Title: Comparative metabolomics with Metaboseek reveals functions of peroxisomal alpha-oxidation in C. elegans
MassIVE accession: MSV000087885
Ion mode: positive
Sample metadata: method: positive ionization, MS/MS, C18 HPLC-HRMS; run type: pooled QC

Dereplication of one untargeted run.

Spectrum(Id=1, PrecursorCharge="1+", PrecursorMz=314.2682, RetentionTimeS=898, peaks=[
    (62.060, 100, "C2H8NO+"),
    (81.070, 7, "C6H9+"),
    (85.882, 4),
    (85.885, 4),
    (88.039, 6, "C3H6NO2+"),
    (95.085, 8, "C7H11+"),
    (179.058, 4),
    (179.067, 7),
    (296.258, 24, "C18H34NO2+ loss of H2O"),
    (314.268, 20, "precursor")
])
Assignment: Likely formula C18H35NO3 ([M+H]+, ion C18H36NO3+). Class: Organonitrogen compounds.

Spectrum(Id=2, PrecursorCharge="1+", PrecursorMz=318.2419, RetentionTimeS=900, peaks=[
    (62.060, 100, "C2H8NO+"),
    (67.055, 9, "C5H7+"),
    (79.054, 8, "C6H7+"),
    (81.070, 8, "C6H9+"),
    (91.054, 7, "C7H7+"),
    (93.070, 11, "C7H9+"),
    (95.085, 8, "C7H11+"),
    (105.070, 8, "C8H9+"),
    (107.085, 7, "C8H11+"),
    (109.101, 5, "C8H13+"),
    (117.070, 5, "C9H9+"),
    (119.085, 8, "C9H11+ loss of C11H21NO2"),
    (121.101, 6, "C9H13+ loss of C11H19NO2"),
    (131.085, 9, "C10H11+ loss of C10H21NO2"),
    (133.101, 9, "C10H13+ loss of C10H19NO2"),
    (135.116, 7, "C10H15+ loss of C10H17NO2"),
    (145.101, 9, "C11H13+ loss of C9H19NO2"),
    (147.116, 5, "C11H15+ loss of C9H17NO2"),
    (159.116, 8, "C12H15+ loss of C8H17NO2"),
    (173.132, 9, "C13H17+ loss of C7H15NO2"),
    (215.179, 22, "C16H23+ loss of C4H9NO2"),
    (229.194, 5, "C17H25+ loss of C3H7NO2"),
    (239.179, 7, "C18H23+ loss of C2H9NO2"),
    (257.189, 13, "C18H25O+ loss of C2H7NO"),
    (318.242, 36, "precursor")
])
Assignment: [M+H]+ of NAE 18:5, C20H31NO2 (rule-based lipid annotation).

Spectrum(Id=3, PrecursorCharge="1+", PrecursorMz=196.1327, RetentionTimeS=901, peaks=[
    (62.060, 100, "C2H8NO+ loss of C9H10O"),
    (85.877, 9),
    (93.070, 32, "C7H9+ loss of C4H9NO2"),
    (107.085, 18, "C8H11+ loss of C3H7NO2"),
    (107.856, 6),
    (109.101, 9, "C8H13+ loss of C3H5NO2"),
    (110.954, 6),
    (124.048, 7),
    (135.080, 46, "C9H11O+ loss of C2H7NO"),
    (179.078, 7),
    (179.087, 8),
    (179.096, 8),
    (196.133, 30, "precursor")
])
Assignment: Composition C11H18NO2+; not identified further.

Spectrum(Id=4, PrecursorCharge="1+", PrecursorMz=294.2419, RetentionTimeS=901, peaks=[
    (62.060, 100, "C2H8NO+"),
    (67.055, 9, "C5H7+"),
    (79.054, 6, "C6H7+"),
    (81.070, 8, "C6H9+"),
    (93.070, 9, "C7H9+"),
    (95.085, 7, "C7H11+ loss of C11H21NO2"),
    (107.085, 8, "C8H11+ loss of C10H21NO2"),
    (121.101, 8, "C9H13+ loss of C9H19NO2"),
    (135.116, 8, "C10H15+ loss of C8H17NO2"),
    (149.096, 6, "C10H13O+ loss of C8H19NO"),
    (149.132, 9, "C11H17+ loss of C7H15NO2"),
    (191.179, 8, "C14H23+ loss of C4H9NO2"),
    (215.179, 9, "C16H23+ loss of C2H9NO2"),
    (233.189, 20, "C16H25O+ loss of C2H7NO"),
    (294.242, 25, "precursor")
])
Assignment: Lipid: NAE 16:3 (C18H31NO2, [M+H]+).

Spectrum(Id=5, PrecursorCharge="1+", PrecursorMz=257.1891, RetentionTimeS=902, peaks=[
    (67.055, 3, "C5H7+ loss of C13H18O"),
    (81.070, 3, "C6H9+ loss of C12H16O"),
    (109.101, 4, "C8H13+ loss of C10H12O"),
    (129.070, 3, "C10H9+ loss of C8H16O"),
    (131.085, 7, "C10H11+ loss of C8H14O"),
    (140.068, 5),
    (145.101, 3, "C11H13+ loss of C7H12O"),
    (155.086, 3, "C12H11+ loss of C6H14O"),
    (157.101, 5, "C12H13+ loss of C6H12O"),
    (159.116, 6, "C12H15+ loss of C6H10O"),
    (161.131, 3, "C12H17+ loss of C6H8O"),
    (169.101, 6, "C13H13+ loss of C5H12O"),
    (171.116, 6, "C13H15+ loss of C5H10O"),
    (173.095, 3, "C12H13O+ loss of C6H12"),
    (173.132, 12, "C13H17+ loss of C5H8O"),
    (175.111, 4, "C12H15O+ loss of C6H10"),
    (179.086, 3),
    (183.116, 5, "C14H15+ loss of C4H10O"),
    (187.111, 4, "C13H15O+ loss of C5H10"),
    (197.132, 5, "C15H17+ loss of C3H8O"),
    (201.127, 5, "C14H17O+ loss of C4H8"),
    (211.148, 3, "C16H19+ loss of C2H6O"),
    (213.164, 9, "C16H21+ loss of C2H4O"),
    (215.142, 4, "C15H19O+ loss of C3H6"),
    (215.179, 4, "C16H23+ loss of C2H2O"),
    (229.194, 5, "C17H25+ loss of CO"),
    (239.179, 16, "C18H23+ loss of H2O"),
    (257.189, 100, "precursor")
])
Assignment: Composition C18H25O+; not identified further. May be an in-source fragment.

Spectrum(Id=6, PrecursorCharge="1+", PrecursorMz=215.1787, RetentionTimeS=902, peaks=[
    (55.055, 5, "C4H7+ loss of C12H16"),
    (67.055, 5, "C5H7+ loss of C11H16"),
    (79.054, 3, "C6H7+ loss of C10H16"),
    (81.070, 8, "C6H9+ loss of C10H14"),
    (85.879, 4),
    (91.054, 7, "C7H7+ loss of C9H16"),
    (93.070, 4, "C7H9+ loss of C9H14"),
    (95.086, 7, "C7H11+ loss of C9H12"),
    (105.070, 9, "C8H9+ loss of C8H14"),
    (107.085, 7, "C8H11+ loss of C8H12"),
    (109.101, 4, "C8H13+ loss of C8H10"),
    (117.069, 11, "C9H9+ loss of C7H14"),
    (119.085, 9, "C9H11+ loss of C7H12"),
    (121.101, 4, "C9H13+ loss of C7H10"),
    (124.027, 4),
    (124.041, 3),
    (131.085, 24, "C10H11+ loss of C6H12"),
    (133.101, 13, "C10H13+ loss of C6H10"),
    (145.101, 32, "C11H13+ loss of C5H10"),
    (147.116, 7, "C11H15+ loss of C5H8"),
    (155.984, 3),
    (159.117, 25, "C12H15+ loss of C4H8"),
    (169.175, 4),
    (173.132, 17, "C13H17+ loss of C3H6"),
    (179.076, 3),
    (179.870, 4),
    (187.148, 5, "C14H19+ loss of C2H4"),
    (215.179, 100, "precursor")
])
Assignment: Composition C16H23+; not identified further. May be an in-source fragment.

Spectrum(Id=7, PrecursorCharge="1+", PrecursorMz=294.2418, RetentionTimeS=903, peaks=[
    (60.057, 4),
    (62.060, 100, "C2H8NO+"),
    (67.055, 6, "C5H7+"),
    (69.070, 7, "C5H9+"),
    (73.995, 4),
    (81.070, 6, "C6H9+"),
    (85.879, 4),
    (85.893, 4),
    (85.900, 4),
    (93.070, 11, "C7H9+"),
    (95.085, 10, "C7H11+ loss of C11H21NO2"),
    (107.085, 5, "C8H11+ loss of C10H21NO2"),
    (109.101, 9, "C8H13+ loss of C10H19NO2"),
    (121.101, 11, "C9H13+ loss of C9H19NO2"),
    (131.085, 4, "C10H11+ loss of C8H21NO2"),
    (135.116, 7, "C10H15+ loss of C8H17NO2"),
    (149.096, 4, "C10H13O+ loss of C8H19NO"),
    (149.132, 8, "C11H17+ loss of C7H15NO2"),
    (179.086, 6),
    (179.096, 5),
    (191.178, 7, "C14H23+ loss of C4H9NO2"),
    (215.179, 9, "C16H23+ loss of C2H9NO2"),
    (224.095, 11),
    (233.189, 17, "C16H25O+ loss of C2H7NO"),
    (294.241, 25, "precursor")
])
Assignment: N-acylethanolamine; NAE 16:3; C18H31NO2; [M+H]+. The chain is known only by its carbons and double bonds.

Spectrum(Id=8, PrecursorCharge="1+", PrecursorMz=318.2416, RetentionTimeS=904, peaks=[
    (62.060, 100, "C2H8NO+"),
    (67.055, 13, "C5H7+"),
    (69.070, 4, "C5H9+"),
    (79.054, 8, "C6H7+"),
    (81.070, 11, "C6H9+"),
    (91.054, 7, "C7H7+"),
    (93.070, 11, "C7H9+"),
    (95.085, 7, "C7H11+"),
    (105.070, 9, "C8H9+"),
    (107.085, 9, "C8H11+"),
    (109.101, 4, "C8H13+"),
    (119.085, 9, "C9H11+ loss of C11H21NO2"),
    (121.101, 5, "C9H13+ loss of C11H19NO2"),
    (131.085, 9, "C10H11+ loss of C10H21NO2"),
    (133.101, 7, "C10H13+ loss of C10H19NO2"),
    (135.116, 5, "C10H15+ loss of C10H17NO2"),
    (145.101, 9, "C11H13+ loss of C9H19NO2"),
    (147.117, 4, "C11H15+ loss of C9H17NO2"),
    (159.116, 7, "C12H15+ loss of C8H17NO2"),
    (161.132, 4, "C12H17+ loss of C8H15NO2"),
    (173.132, 9, "C13H17+ loss of C7H15NO2"),
    (215.179, 23, "C16H23+ loss of C4H9NO2"),
    (239.179, 8, "C18H23+ loss of C2H9NO2"),
    (257.189, 15, "C18H25O+ loss of C2H7NO"),
    (318.242, 40, "precursor")
])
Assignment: Lipid: NAE 18:5 (C20H31NO2, [M+H]+).

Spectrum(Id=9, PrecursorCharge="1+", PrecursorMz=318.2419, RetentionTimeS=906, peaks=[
    (62.060, 100, "C2H8NO+"),
    (67.055, 14, "C5H7+"),
    (79.054, 13, "C6H7+"),
    (81.070, 7, "C6H9+"),
    (85.878, 7),
    (85.881, 5),
    (91.054, 6, "C7H7+"),
    (93.070, 9, "C7H9+"),
    (95.086, 7, "C7H11+"),
    (105.070, 13, "C8H9+"),
    (107.085, 9, "C8H11+"),
    (109.101, 4, "C8H13+"),
    (117.070, 5, "C9H9+"),
    (119.085, 6, "C9H11+ loss of C11H21NO2"),
    (121.101, 11, "C9H13+ loss of C11H19NO2"),
    (131.085, 6, "C10H11+ loss of C10H21NO2"),
    (133.101, 13, "C10H13+ loss of C10H19NO2"),
    (135.117, 6, "C10H15+ loss of C10H17NO2"),
    (145.101, 11, "C11H13+ loss of C9H19NO2"),
    (147.117, 7, "C11H15+ loss of C9H17NO2"),
    (159.116, 7, "C12H15+ loss of C8H17NO2"),
    (169.180, 4),
    (173.132, 15, "C13H17+ loss of C7H15NO2"),
    (179.073, 7),
    (215.179, 19, "C16H23+ loss of C4H9NO2"),
    (239.178, 7, "C18H23+ loss of C2H9NO2"),
    (257.189, 10, "C18H25O+ loss of C2H7NO"),
    (318.242, 38, "precursor")
])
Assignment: [M+H]+ of NAE 18:5, C20H31NO2 (rule-based lipid annotation).

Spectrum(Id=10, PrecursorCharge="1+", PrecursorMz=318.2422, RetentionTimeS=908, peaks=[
    (62.060, 100, "C2H8NO+"),
    (67.055, 11, "C5H7+"),
    (79.055, 6, "C6H7+"),
    (81.070, 9, "C6H9+"),
    (91.054, 8, "C7H7+"),
    (93.070, 12, "C7H9+"),
    (95.086, 9, "C7H11+"),
    (105.070, 6, "C8H9+"),
    (107.085, 6, "C8H11+"),
    (109.101, 4, "C8H13+"),
    (119.085, 8, "C9H11+ loss of C11H21NO2"),
    (121.101, 6, "C9H13+ loss of C11H19NO2"),
    (131.085, 7, "C10H11+ loss of C10H21NO2"),
    (133.101, 9, "C10H13+ loss of C10H19NO2"),
    (135.117, 6, "C10H15+ loss of C10H17NO2"),
    (145.101, 9, "C11H13+ loss of C9H19NO2"),
    (147.117, 4, "C11H15+ loss of C9H17NO2"),
    (159.116, 8, "C12H15+ loss of C8H17NO2"),
    (161.132, 5, "C12H17+ loss of C8H15NO2"),
    (173.132, 8, "C13H17+ loss of C7H15NO2"),
    (215.179, 26, "C16H23+ loss of C4H9NO2"),
    (229.195, 5, "C17H25+ loss of C3H7NO2"),
    (239.179, 9, "C18H23+ loss of C2H9NO2"),
    (257.189, 14, "C18H25O+ loss of C2H7NO"),
    (318.242, 40, "precursor")
])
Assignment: [M+H]+ of NAE 18:5, C20H31NO2 (rule-based lipid annotation). The chain is known only by its carbons and double bonds.

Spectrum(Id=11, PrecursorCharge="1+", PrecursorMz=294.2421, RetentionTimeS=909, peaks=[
    (62.060, 100, "C2H8NO+"),
    (67.055, 10, "C5H7+"),
    (71.086, 7, "C5H11+"),
    (80.939, 7),
    (81.070, 11, "C6H9+"),
    (85.878, 5),
    (93.070, 8, "C7H9+"),
    (95.085, 10, "C7H11+ loss of C11H21NO2"),
    (106.894, 5),
    (107.085, 8, "C8H11+ loss of C10H21NO2"),
    (109.101, 9, "C8H13+ loss of C10H19NO2"),
    (120.039, 6),
    (121.101, 6, "C9H13+ loss of C9H19NO2"),
    (128.058, 6),
    (135.116, 5, "C10H15+ loss of C8H17NO2"),
    (149.133, 6, "C11H17+ loss of C7H15NO2"),
    (179.060, 6),
    (179.862, 7),
    (191.179, 11, "C14H23+ loss of C4H9NO2"),
    (215.178, 6, "C16H23+ loss of C2H9NO2"),
    (233.189, 13, "C16H25O+ loss of C2H7NO"),
    (261.738, 6),
    (294.242, 45, "precursor")
])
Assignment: N-acylethanolamine; NAE 16:3; C18H31NO2; [M+H]+. Double-bond position and branching are not determined.

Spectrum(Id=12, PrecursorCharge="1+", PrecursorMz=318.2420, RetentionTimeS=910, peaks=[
    (62.060, 100, "C2H8NO+"),
    (67.055, 13, "C5H7+"),
    (79.055, 10, "C6H7+"),
    (81.070, 12, "C6H9+"),
    (85.880, 6),
    (91.054, 6, "C7H7+"),
    (93.070, 9, "C7H9+"),
    (95.086, 9, "C7H11+"),
    (105.070, 9, "C8H9+"),
    (107.085, 6, "C8H11+"),
    (117.070, 6, "C9H9+"),
    (119.085, 8, "C9H11+ loss of C11H21NO2"),
    (121.101, 6, "C9H13+ loss of C11H19NO2"),
    (131.085, 10, "C10H11+ loss of C10H21NO2"),
    (133.101, 11, "C10H13+ loss of C10H19NO2"),
    (145.101, 13, "C11H13+ loss of C9H19NO2"),
    (147.116, 6, "C11H15+ loss of C9H17NO2"),
    (155.085, 5, "C12H11+ loss of C8H21NO2"),
    (157.101, 5, "C12H13+ loss of C8H19NO2"),
    (159.117, 9, "C12H15+ loss of C8H17NO2"),
    (173.132, 8, "C13H17+ loss of C7H15NO2"),
    (179.074, 6),
    (215.179, 22, "C16H23+ loss of C4H9NO2"),
    (223.870, 10),
    (239.178, 5, "C18H23+ loss of C2H9NO2"),
    (257.189, 14, "C18H25O+ loss of C2H7NO"),
    (304.043, 8),
    (318.242, 32, "precursor")
])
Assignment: NAE 18:5, C20H31NO2, [M+H]+; N-acylethanolamine by its class-specific fragments.

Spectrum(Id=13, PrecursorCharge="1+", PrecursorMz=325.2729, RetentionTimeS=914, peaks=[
    (55.055, 21, "C4H7+"),
    (57.034, 18, "C3H5O+"),
    (57.070, 19, "C4H9+"),
    (67.055, 17, "C5H7+"),
    (69.070, 38, "C5H9+"),
    (71.049, 2, "C4H7O+"),
    (71.086, 9, "C5H11+"),
    (79.054, 6, "C6H7+"),
    (81.070, 25, "C6H9+"),
    (83.086, 33, "C6H11+"),
    (85.101, 5, "C6H13+"),
    (93.070, 7, "C7H9+"),
    (95.085, 24, "C7H11+"),
    (97.065, 4, "C6H9O+"),
    (97.101, 21, "C7H13+"),
    (107.085, 7, "C8H11+"),
    (109.101, 10, "C8H13+"),
    (111.080, 4, "C7H11O+"),
    (111.116, 5, "C8H15+"),
    (121.101, 12, "C9H13+"),
    (123.116, 4, "C9H15+"),
    (125.096, 2, "C8H13O+"),
    (135.117, 11, "C10H15+ loss of C10H22O3"),
    (149.132, 4, "C11H17+ loss of C9H20O3"),
    (151.148, 3, "C11H19+ loss of C9H18O3"),
    (163.147, 2, "C12H19+ loss of C8H18O3"),
    (233.225, 2, "C17H29+ loss of C3H8O3"),
    (325.273, 100, "precursor")
])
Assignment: Composition C20H37O3+; not identified further. Class: Glycerolipids.

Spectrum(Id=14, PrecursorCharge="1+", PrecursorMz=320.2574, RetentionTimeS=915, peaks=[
    (62.060, 100, "C2H8NO+"),
    (67.055, 6, "C5H7+"),
    (81.070, 8, "C6H9+"),
    (93.070, 6, "C7H9+"),
    (95.086, 5, "C7H11+"),
    (105.070, 4, "C8H9+"),
    (107.085, 5, "C8H11+"),
    (119.085, 5, "C9H11+"),
    (121.101, 7, "C9H13+ loss of C11H21NO2"),
    (135.116, 5, "C10H15+ loss of C10H19NO2"),
    (147.117, 4, "C11H15+ loss of C9H19NO2"),
    (149.132, 4, "C11H17+ loss of C9H17NO2"),
    (161.132, 6, "C12H17+ loss of C8H17NO2"),
    (175.148, 8, "C13H19+ loss of C7H15NO2"),
    (217.195, 4, "C16H25+ loss of C4H9NO2"),
    (241.195, 6, "C18H25+ loss of C2H9NO2"),
    (259.205, 10, "C18H27O+ loss of C2H7NO"),
    (320.257, 27, "precursor")
])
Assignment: Level 3: NAE 18:4 | C20H33NO2 | [M+H]+. The chain is known only by its carbons and double bonds.

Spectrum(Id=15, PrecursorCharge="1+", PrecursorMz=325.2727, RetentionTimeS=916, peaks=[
    (55.055, 13, "C4H7+"),
    (57.034, 14, "C3H5O+"),
    (57.070, 12, "C4H9+"),
    (67.055, 13, "C5H7+"),
    (69.070, 30, "C5H9+"),
    (71.049, 2, "C4H7O+"),
    (71.086, 7, "C5H11+"),
    (79.054, 4, "C6H7+"),
    (81.070, 20, "C6H9+"),
    (83.086, 23, "C6H11+"),
    (85.101, 4, "C6H13+"),
    (93.070, 8, "C7H9+"),
    (95.085, 19, "C7H11+"),
    (97.065, 4, "C6H9O+"),
    (97.101, 15, "C7H13+"),
    (107.085, 7, "C8H11+"),
    (109.101, 8, "C8H13+"),
    (111.080, 3, "C7H11O+"),
    (111.117, 4, "C8H15+"),
    (121.101, 10, "C9H13+"),
    (123.117, 3, "C9H15+"),
    (125.096, 3, "C8H13O+"),
    (135.116, 9, "C10H15+ loss of C10H22O3"),
    (139.111, 2, "C9H15O+ loss of C11H22O2"),
    (149.132, 5, "C11H17+ loss of C9H20O3"),
    (163.148, 2, "C12H19+ loss of C8H18O3"),
    (233.226, 2, "C17H29+ loss of C3H8O3"),
    (325.273, 100, "precursor")
])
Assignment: Composition C20H37O3+; not identified further. Class: Glycerolipids.

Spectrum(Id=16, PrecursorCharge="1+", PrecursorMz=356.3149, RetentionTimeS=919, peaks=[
    (62.060, 10, "C2H8NO+"),
    (282.278, 100, "C18H36NO+ loss of C3H6O2"),
    (356.315, 78, "precursor")
])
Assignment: Composition C21H42NO3+; not identified further.

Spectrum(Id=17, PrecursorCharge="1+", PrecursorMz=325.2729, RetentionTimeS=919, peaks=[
    (55.055, 17, "C4H7+"),
    (57.034, 18, "C3H5O+"),
    (57.070, 15, "C4H9+"),
    (67.055, 18, "C5H7+"),
    (69.070, 33, "C5H9+"),
    (71.086, 9, "C5H11+"),
    (79.054, 4, "C6H7+"),
    (81.070, 19, "C6H9+"),
    (83.086, 24, "C6H11+"),
    (85.101, 3, "C6H13+"),
    (85.879, 2),
    (93.070, 9, "C7H9+"),
    (95.085, 24, "C7H11+"),
    (97.065, 4, "C6H9O+"),
    (97.101, 15, "C7H13+"),
    (107.085, 7, "C8H11+"),
    (109.101, 8, "C8H13+"),
    (111.080, 3, "C7H11O+"),
    (111.116, 4, "C8H15+"),
    (121.101, 13, "C9H13+"),
    (123.117, 3, "C9H15+"),
    (135.116, 8, "C10H15+ loss of C10H22O3"),
    (137.132, 2, "C10H17+ loss of C10H20O3"),
    (149.132, 5, "C11H17+ loss of C9H20O3"),
    (233.225, 2, "C17H29+ loss of C3H8O3"),
    (304.037, 3),
    (304.057, 3),
    (325.273, 100, "precursor")
])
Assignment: Composition C20H37O3+; not identified further. Class: Glycerolipids.

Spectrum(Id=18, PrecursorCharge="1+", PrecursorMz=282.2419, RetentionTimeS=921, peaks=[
    (60.045, 4, "C2H6NO+"),
    (62.060, 100, "C2H8NO+"),
    (69.070, 6, "C5H9+"),
    (81.070, 6, "C6H9+"),
    (85.873, 4),
    (85.885, 5),
    (95.085, 14, "C7H11+ loss of C10H21NO2"),
    (109.101, 7, "C8H13+ loss of C9H19NO2"),
    (111.117, 4, "C8H15+ loss of C9H17NO2"),
    (174.095, 4),
    (179.060, 5),
    (179.074, 5),
    (179.084, 5),
    (179.178, 7, "C13H23+ loss of C4H9NO2"),
    (228.966, 5),
    (282.242, 31, "precursor")
])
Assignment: Lipid: NAE 15:2 (C17H31NO2, [M+H]+). Double-bond position and branching are not determined.

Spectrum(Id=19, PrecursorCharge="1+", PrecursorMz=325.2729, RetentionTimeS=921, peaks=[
    (55.055, 13, "C4H7+"),
    (57.034, 16, "C3H5O+"),
    (57.070, 16, "C4H9+"),
    (67.055, 11, "C5H7+"),
    (69.070, 31, "C5H9+"),
    (71.086, 8, "C5H11+"),
    (81.070, 15, "C6H9+"),
    (83.086, 27, "C6H11+"),
    (85.879, 5),
    (85.882, 5),
    (85.887, 6),
    (93.070, 5, "C7H9+"),
    (95.085, 16, "C7H11+"),
    (97.101, 19, "C7H13+"),
    (109.101, 12, "C8H13+"),
    (121.101, 9, "C9H13+"),
    (135.116, 6, "C10H15+ loss of C10H22O3"),
    (169.175, 5),
    (177.872, 5),
    (179.048, 5),
    (179.072, 7),
    (211.100, 5),
    (252.191, 5),
    (278.313, 5),
    (303.991, 5),
    (304.051, 7),
    (316.747, 5),
    (325.273, 100, "precursor")
])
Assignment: Composition C20H37O3+; not identified further. Class: Glycerolipids. May be an in-source fragment.

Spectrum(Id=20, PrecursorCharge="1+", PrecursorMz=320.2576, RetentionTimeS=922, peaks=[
    (62.060, 100, "C2H8NO+"),
    (67.055, 7, "C5H7+"),
    (81.070, 4, "C6H9+"),
    (93.070, 6, "C7H9+"),
    (95.085, 8, "C7H11+"),
    (105.070, 5, "C8H9+"),
    (107.085, 7, "C8H11+"),
    (109.101, 5, "C8H13+"),
    (119.085, 8, "C9H11+"),
    (121.101, 4, "C9H13+ loss of C11H21NO2"),
    (133.101, 8, "C10H13+ loss of C10H21NO2"),
    (135.117, 5, "C10H15+ loss of C10H19NO2"),
    (149.132, 6, "C11H17+ loss of C9H17NO2"),
    (169.184, 4),
    (175.148, 8, "C13H19+ loss of C7H15NO2"),
    (179.067, 6),
    (179.102, 5),
    (187.148, 4, "C14H19+ loss of C6H15NO2"),
    (217.195, 6, "C16H25+ loss of C4H9NO2"),
    (239.971, 5),
    (259.206, 14, "C18H27O+ loss of C2H7NO"),
    (304.045, 6),
    (320.258, 30, "precursor")
])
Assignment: [M+H]+ of NAE 18:4, C20H33NO2 (rule-based lipid annotation).

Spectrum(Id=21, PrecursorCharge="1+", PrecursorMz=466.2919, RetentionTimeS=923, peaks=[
    (62.061, 18, "C2H8NO+"),
    (69.070, 9, "C5H9+"),
    (82.891, 5),
    (83.086, 7, "C6H11+"),
    (85.873, 5),
    (95.086, 7, "C7H11+"),
    (97.101, 9, "C7H13+"),
    (157.133, 6),
    (173.822, 5),
    (179.048, 7),
    (179.857, 5),
    (192.229, 5),
    (209.014, 6),
    (325.273, 100, "C20H37O3+ loss of C2H8NO4P"),
    (448.281, 12, "C22H43NO6P+ loss of H2O"),
    (466.292, 16, "precursor")
])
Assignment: Level 3: LPE 17:1 | C22H44NO7P | [M+H]+.

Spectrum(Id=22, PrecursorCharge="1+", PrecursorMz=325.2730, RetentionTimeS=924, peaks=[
    (55.055, 14, "C4H7+"),
    (57.034, 18, "C3H5O+"),
    (57.070, 14, "C4H9+"),
    (67.055, 15, "C5H7+"),
    (69.070, 36, "C5H9+"),
    (71.049, 2, "C4H7O+"),
    (71.086, 7, "C5H11+"),
    (79.054, 4, "C6H7+"),
    (81.070, 19, "C6H9+"),
    (83.086, 25, "C6H11+"),
    (85.101, 4, "C6H13+"),
    (93.070, 7, "C7H9+"),
    (95.085, 19, "C7H11+"),
    (97.065, 4, "C6H9O+"),
    (97.101, 18, "C7H13+"),
    (107.085, 8, "C8H11+"),
    (109.101, 9, "C8H13+"),
    (111.080, 2, "C7H11O+"),
    (111.116, 5, "C8H15+"),
    (121.101, 10, "C9H13+"),
    (123.116, 3, "C9H15+"),
    (135.116, 10, "C10H15+ loss of C10H22O3"),
    (137.132, 4, "C10H17+ loss of C10H20O3"),
    (149.132, 5, "C11H17+ loss of C9H20O3"),
    (163.148, 2, "C12H19+ loss of C8H18O3"),
    (233.226, 3, "C17H29+ loss of C3H8O3"),
    (251.236, 3, "C17H31O+ loss of C3H6O2"),
    (325.273, 100, "precursor")
])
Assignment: Composition C20H37O3+; not identified further. Class: Glycerolipids. May be an in-source fragment.
